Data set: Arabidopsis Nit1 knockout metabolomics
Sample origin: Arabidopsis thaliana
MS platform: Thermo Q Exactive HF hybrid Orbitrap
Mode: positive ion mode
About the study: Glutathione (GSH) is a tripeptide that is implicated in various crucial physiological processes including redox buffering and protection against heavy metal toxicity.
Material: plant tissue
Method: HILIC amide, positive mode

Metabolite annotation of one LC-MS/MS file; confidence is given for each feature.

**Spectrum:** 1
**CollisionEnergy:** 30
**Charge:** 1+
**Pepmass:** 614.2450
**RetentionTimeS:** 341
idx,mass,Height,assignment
1,159.0805,6,C11H11O+
2,187.0757,5,C12H11O2+
3,203.0709,2,C12H11O3+
4,204.0783,5,
5,217.0864,4,C13H13O3+
6,231.0656,5,C13H11O4+
7,233.0809,3,C13H13O4+
8,245.0808,2,C14H13O4+
9,263.0916,100,C14H15O5+
10,281.1022,19,C14H17O6+
Call: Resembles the [M+NH4]+ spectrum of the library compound (COc1cc(C2c3cc(OC)c(OC4OC(CO)C(O)C(O)C4O)c(OC)c3CC(CO)C2CO)cc(OC)c1O, m/z 600.2651); the precursor differs by +O -H2. That gives C28H36O14 ([M+NH4]+). Most simply CH2 oxidized to a carbonyl, position undetermined. The scaffold is a hypothesis.

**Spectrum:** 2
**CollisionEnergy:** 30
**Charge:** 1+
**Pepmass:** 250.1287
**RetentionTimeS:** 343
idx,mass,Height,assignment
1,88.0758,2,
2,100.0758,12,C5H10NO+
3,214.1077,5,C10H16NO4+ loss of 2 H2O
4,232.1182,100,C10H18NO5+ loss of H2O
5,250.1287,31,C10H20NO6+ precursor
Call: C10H20NO6+; most likely C10H19NO6 as [M+H]+. No structure assigned.
Chance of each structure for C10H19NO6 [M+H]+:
  0.25 1-deoxy-1-(4-morpholinyl)-alpha-d-fructopyranose, OC1COC(O)(CN2CCOCC2)C(O)C1O
  0.08 OCC1OC(O)(CN2CCOCC2)C(O)C1O
  0.03 OCC1OC(O)C(N2CCOCC2)C(O)C1O (in silico)
  0.64 something else

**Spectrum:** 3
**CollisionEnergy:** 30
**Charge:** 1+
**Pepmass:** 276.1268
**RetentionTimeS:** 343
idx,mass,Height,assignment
1,69.0701,14,C5H9+
2,93.0700,11,C7H9+
3,95.0856,17,C7H11+
4,97.0649,8,C6H9O+
5,139.1119,77,C9H15O+
6,171.0840,10,C9H15OS+
7,189.0946,100,C9H17O2S+ loss of C3H5NO2
8,214.1262,32,C11H20NOS+ loss of CH2O3
9,258.1158,9,C12H20NO3S+ loss of H2O
10,276.1266,39,C12H22NO4S+ precursor
Call: The ion is C12H22NO4S+.

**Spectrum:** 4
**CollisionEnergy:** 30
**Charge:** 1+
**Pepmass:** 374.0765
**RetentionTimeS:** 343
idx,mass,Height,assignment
1,82.0652,46,C5H8N+
2,85.0285,100,C4H5O2+
3,87.0264,71,C4H7S+
4,97.0286,30,C5H5O2+
5,127.0391,30,C6H7O3+
6,128.0530,75,C6H10NS+
7,130.0686,92,C6H12NS+
8,132.0478,90,C5H10NOS+
9,145.0496,25,C6H9O4+
10,178.0356,33,
Call: C12H24NO6S3+; most likely C12H23NO6S3 as [M+H]+. No structure assigned. Likely class: Organooxygen compounds.
Chance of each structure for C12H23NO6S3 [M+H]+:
  0.11 CSCCCCC(=NSO)SC1OC(CO)C(O)C(O)C1O (in silico)
  0.89 something else

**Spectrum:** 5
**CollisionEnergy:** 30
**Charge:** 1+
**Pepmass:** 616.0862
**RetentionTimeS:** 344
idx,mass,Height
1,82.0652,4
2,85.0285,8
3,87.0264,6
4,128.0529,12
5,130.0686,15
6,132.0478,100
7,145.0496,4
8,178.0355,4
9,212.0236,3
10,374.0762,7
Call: Unassigned.

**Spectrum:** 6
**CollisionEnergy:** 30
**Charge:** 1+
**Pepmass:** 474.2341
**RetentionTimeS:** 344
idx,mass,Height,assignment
1,85.0286,8,C4H5O2+
2,109.0649,69,C7H9O+
3,109.1014,15,C8H13+
4,123.0807,7,C8H11O+
5,133.1014,7,C10H13+
6,135.0805,28,C9H11O+
7,165.0912,9,C10H13O2+
8,173.1326,17,C13H17+
9,191.1432,100,C13H19O+
10,209.1539,90,C13H21O2+
Call: C22H36NO10+; most likely C22H32O10 as [M+NH4]+. No structure assigned.

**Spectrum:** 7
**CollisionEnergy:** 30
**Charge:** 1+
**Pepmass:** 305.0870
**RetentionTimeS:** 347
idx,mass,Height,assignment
1,61.0288,1,
2,69.0337,2,
3,85.0285,10,C4H5O2+
4,97.0286,5,C5H5O2+
5,125.0234,67,C6H5O3+
6,127.0392,2,
7,143.0340,100,C6H7O4+
8,145.0499,2,
9,164.0707,2,
10,213.9456,2,
Call: C12H17O9+; most likely C12H16O9 as [M+H]+. No structure assigned.

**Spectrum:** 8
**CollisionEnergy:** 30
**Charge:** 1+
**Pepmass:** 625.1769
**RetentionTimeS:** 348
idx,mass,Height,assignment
1,69.0337,1,
2,85.0285,6,C4H5O2+
3,97.0285,2,
4,127.0390,1,
5,145.0495,1,
6,302.0428,1,
7,317.0657,100,C16H13O7+
8,463.1237,7,C22H23O11+
Call: The ion is C28H33O16+.

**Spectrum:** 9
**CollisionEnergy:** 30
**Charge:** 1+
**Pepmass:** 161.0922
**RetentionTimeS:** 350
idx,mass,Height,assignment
1,56.0498,1,
2,84.0444,82,C4H6NO+ loss of C2H7NO2
3,101.0711,5,C4H9N2O+ loss of C2H4O2
4,116.0706,10,C5H10NO2+ loss of CH3NO
5,143.0811,1,
6,144.0656,100,C6H10NO3+ loss of NH3
7,146.0556,2,
8,161.0918,8,C6H13N2O3+ precursor
Call: The ion is C6H13N2O3+.

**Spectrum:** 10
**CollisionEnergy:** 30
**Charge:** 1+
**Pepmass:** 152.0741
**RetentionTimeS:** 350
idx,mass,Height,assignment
1,55.0546,7,C4H7+ loss of CH7NO2S
2,62.9901,1,
3,72.0809,4,C4H10N+ loss of CH4O2S
4,81.0006,86,CH5O2S+ loss of C4H9N
5,124.0760,2,
6,135.0475,100,C5H11O2S+ loss of NH3
7,152.0739,59,C5H14NO2S+ precursor
Call: The ion is C5H14NO2S+.

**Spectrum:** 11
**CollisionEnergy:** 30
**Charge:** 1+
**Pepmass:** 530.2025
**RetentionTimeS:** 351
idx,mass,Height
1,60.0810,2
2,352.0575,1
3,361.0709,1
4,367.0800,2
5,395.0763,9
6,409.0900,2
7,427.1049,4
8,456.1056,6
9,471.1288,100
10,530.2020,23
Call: Unknown.

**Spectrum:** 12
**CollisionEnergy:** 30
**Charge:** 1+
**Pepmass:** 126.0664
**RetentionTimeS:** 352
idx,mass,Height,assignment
1,69.0449,1,C3H5N2+ loss of C2H3NO
2,83.0606,1,C4H7N2+ loss of HNCO
3,95.0241,2,C4H3N2O+ loss of CH5N
4,109.0397,10,C5H5N2O+ loss of NH3
5,126.0663,100,C5H8N3O+ precursor
Call: C5H8N3O+; most likely C5H7N3O as [M+H]+. No structure assigned.
Chance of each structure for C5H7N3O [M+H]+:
  0.30 3-Methylcytosine, Cn1c(N)ccnc1=O
  0.04 2-methoxypyrimidin-4-amine, COc1nccc(N)n1
  0.66 something else
